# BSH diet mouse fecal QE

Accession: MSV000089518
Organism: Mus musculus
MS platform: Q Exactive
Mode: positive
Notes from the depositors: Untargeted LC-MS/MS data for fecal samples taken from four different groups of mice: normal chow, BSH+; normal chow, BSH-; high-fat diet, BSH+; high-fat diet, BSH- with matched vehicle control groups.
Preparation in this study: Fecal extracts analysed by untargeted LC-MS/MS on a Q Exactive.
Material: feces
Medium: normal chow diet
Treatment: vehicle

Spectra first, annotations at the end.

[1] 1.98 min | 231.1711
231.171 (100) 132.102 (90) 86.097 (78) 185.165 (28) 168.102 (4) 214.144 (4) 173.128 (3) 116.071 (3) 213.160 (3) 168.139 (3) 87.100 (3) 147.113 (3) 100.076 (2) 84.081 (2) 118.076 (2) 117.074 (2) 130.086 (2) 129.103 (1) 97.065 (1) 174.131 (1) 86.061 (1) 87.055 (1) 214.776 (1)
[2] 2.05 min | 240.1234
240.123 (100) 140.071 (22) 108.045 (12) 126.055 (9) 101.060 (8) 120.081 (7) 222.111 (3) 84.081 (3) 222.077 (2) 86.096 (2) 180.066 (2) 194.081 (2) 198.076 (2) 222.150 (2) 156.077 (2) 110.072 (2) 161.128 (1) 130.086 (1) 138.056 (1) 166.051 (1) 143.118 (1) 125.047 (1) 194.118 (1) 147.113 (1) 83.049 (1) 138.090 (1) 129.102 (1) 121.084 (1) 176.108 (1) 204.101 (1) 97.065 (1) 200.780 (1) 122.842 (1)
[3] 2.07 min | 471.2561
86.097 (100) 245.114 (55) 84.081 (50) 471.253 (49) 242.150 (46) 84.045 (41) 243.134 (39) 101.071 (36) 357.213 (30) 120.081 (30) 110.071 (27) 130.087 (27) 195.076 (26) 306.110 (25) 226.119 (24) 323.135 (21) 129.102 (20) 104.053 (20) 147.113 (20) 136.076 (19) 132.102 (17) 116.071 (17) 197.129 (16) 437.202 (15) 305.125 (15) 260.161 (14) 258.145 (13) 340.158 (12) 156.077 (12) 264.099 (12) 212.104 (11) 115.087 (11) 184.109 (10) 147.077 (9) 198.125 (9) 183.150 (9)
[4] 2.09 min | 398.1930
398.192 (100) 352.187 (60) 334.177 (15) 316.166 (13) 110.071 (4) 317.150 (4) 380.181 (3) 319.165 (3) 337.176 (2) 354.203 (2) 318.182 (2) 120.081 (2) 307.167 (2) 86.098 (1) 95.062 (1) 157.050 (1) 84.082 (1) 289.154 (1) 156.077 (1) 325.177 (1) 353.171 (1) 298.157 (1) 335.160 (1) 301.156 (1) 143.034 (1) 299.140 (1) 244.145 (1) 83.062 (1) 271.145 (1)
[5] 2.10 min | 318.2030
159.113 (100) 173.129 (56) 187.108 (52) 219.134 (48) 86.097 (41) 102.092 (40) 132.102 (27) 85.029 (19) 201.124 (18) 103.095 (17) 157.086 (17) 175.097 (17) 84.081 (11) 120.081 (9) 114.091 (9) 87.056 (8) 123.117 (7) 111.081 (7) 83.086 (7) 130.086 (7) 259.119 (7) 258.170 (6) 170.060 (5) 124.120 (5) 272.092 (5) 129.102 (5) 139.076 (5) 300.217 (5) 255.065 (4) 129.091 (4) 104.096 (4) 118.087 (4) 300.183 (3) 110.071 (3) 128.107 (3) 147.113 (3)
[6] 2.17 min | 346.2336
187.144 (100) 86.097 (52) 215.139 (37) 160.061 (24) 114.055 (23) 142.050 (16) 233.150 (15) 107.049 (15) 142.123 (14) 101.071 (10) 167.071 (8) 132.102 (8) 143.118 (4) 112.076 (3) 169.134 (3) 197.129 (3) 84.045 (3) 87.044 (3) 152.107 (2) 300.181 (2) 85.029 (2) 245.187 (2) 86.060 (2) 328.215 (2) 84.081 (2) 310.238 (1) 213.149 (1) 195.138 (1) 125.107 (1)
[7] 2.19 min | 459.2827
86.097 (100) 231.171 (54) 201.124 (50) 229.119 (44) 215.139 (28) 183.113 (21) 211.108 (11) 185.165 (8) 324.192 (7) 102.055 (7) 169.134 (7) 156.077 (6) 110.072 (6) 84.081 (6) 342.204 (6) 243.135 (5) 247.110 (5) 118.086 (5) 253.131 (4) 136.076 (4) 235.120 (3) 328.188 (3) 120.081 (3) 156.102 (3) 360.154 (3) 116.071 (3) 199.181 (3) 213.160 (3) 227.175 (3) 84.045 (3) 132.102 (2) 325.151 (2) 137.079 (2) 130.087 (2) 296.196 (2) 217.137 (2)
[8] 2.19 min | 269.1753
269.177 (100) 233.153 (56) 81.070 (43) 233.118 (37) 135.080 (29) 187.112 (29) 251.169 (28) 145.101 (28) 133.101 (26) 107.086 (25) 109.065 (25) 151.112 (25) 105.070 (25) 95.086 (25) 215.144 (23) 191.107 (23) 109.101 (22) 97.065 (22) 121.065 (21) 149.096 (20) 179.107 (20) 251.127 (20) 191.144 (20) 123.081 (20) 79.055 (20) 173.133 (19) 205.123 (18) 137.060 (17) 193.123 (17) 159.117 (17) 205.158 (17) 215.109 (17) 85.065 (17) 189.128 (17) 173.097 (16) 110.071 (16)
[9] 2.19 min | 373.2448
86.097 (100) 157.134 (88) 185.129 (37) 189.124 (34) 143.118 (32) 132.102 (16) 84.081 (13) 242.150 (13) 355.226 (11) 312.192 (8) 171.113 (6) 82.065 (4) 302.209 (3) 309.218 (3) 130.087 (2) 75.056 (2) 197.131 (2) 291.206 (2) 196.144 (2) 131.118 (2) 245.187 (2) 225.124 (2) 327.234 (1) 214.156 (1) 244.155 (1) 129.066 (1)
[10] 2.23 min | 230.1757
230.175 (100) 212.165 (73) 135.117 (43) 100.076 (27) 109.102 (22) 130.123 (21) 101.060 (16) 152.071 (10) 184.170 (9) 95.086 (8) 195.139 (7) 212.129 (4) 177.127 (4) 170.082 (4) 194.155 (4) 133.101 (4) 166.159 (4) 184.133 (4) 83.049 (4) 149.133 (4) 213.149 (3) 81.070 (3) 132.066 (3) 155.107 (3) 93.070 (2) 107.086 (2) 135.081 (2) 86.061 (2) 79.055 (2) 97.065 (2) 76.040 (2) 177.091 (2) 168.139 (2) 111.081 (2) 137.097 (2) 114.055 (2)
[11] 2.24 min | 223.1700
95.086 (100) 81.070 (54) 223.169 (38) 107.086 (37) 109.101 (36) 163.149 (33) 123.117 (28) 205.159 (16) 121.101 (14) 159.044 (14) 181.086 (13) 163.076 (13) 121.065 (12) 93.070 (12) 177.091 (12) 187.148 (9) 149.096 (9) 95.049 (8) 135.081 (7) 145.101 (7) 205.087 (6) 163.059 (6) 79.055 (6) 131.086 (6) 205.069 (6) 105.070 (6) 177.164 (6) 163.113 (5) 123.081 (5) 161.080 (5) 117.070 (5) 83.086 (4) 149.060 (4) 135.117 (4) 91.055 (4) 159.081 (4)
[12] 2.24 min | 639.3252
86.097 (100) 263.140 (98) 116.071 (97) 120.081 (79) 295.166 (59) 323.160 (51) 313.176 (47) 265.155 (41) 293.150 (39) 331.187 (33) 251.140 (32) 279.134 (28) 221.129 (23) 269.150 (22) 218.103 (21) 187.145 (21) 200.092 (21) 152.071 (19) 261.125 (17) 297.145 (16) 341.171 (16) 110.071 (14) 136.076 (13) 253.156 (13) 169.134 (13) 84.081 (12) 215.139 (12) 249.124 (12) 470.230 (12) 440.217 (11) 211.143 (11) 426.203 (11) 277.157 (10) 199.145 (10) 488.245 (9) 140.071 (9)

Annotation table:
1 (231.1711): C11H23N2O3+; most likely C11H22N2O3 as [M+H]+. No structure assigned. Estimated probability 0.96.
Chance of each structure for C11H22N2O3 [M+H]+: CCCCNCC(=O)NC(C(=O)O)C(C)C 30% | Leucylvaline, CC(C)CC(N)C(=O)NC(C(=O)O)C(C)C 12% | H-Ile-Val-OH, CCC(C)C(N)C(=O)NC(C(=O)O)C(C)C 7% | Valylleucine, CC(C)CC(NC(=O)C(N)C(C)C)C(=O)O 4% | none of these 47%
2 (240.1234): C12H18NO4+; most likely C12H17NO4 as [M+H]+. No structure assigned.
Chance of each structure for C12H17NO4 [M+H]+: 5-hydroxy-N-(3-hydroxy-4-methoxyphenyl)pentanamide, COc1ccc(NC(=O)CCCCO)cc1O 30% | O=C(CCCCCO)Nc1ccc(O)c(O)c1 (in silico) 4% | none of these 66%
3 (471.2561): C20H35N6O7+; most likely C20H34N6O7 as [M+H]+. No structure assigned.
4 (398.1930): Tentative composition C18H28N3O7+. Estimated probability 0.64.
5 (318.2030): C14H28N3O5+; most likely C14H27N3O5 as [M+H]+. No structure assigned. Likely class: Carboxylic acids and derivatives. Estimated probability 0.95.
Chance of each structure for C14H27N3O5 [M+H]+: Ser-Val-Ile, CCC(C)C(NC(=O)C(NC(=O)C(N)CO)C(C)C)C(=O)O 14% | Ser-Val-Leu, CC(C)CC(NC(=O)C(NC(=O)C(N)CO)C(C)C)C(=O)O 6% | Ser-Leu-Val, CC(C)CC(NC(=O)C(N)CO)C(=O)NC(C(=O)O)C(C)C 5% | Ser-Ile-Val, CCC(C)C(NC(=O)C(N)CO)C(=O)NC(C(=O)O)C(C)C 3% | none of these 72%
6 (346.2336): C16H32N3O5+; most likely C16H31N3O5 as [M+H]+. No structure assigned.
7 (459.2827): C21H39N4O7+; most likely C21H38N4O7 as [M+H]+. No structure assigned.
Chance of each structure for C21H38N4O7 [M+H]+: CC(C)CC(NC(=O)C(NC(=O)C(N)CCC(=O)O)C(C)C)C(=O)NC(C(=O)O)C(C)C (in silico) 16% | none of these 84%
8 (269.1753): Ion formula C15H25O4+; adduct and structure open.
9 (373.2448): C17H33N4O5+; most likely C17H32N4O5 as [M+H]+. No structure assigned. Likely class: Polypeptides.
10 (230.1757): Tentative composition C12H24NO3+. This ion alone may not settle the call.
11 (223.1700): Ion formula C14H23O2+; adduct and structure open. Estimated probability 1.00.
12 (639.3252): C30H47N4O11+; most likely C30H46N4O11 as [M+H]+. No structure assigned. Likely class: Carboxylic acids and derivatives. Estimated probability 0.92.
Chance of each structure for C30H46N4O11 [M+H]+: CCC(C)C(NC(=O)C(NCC(=O)C(O)C(O)C(O)CO)C(C)O)C(=O)NC(Cc1ccccc1)C(=O)N1CCCC1C(=O)O (in silico) 22% | none of these 78%
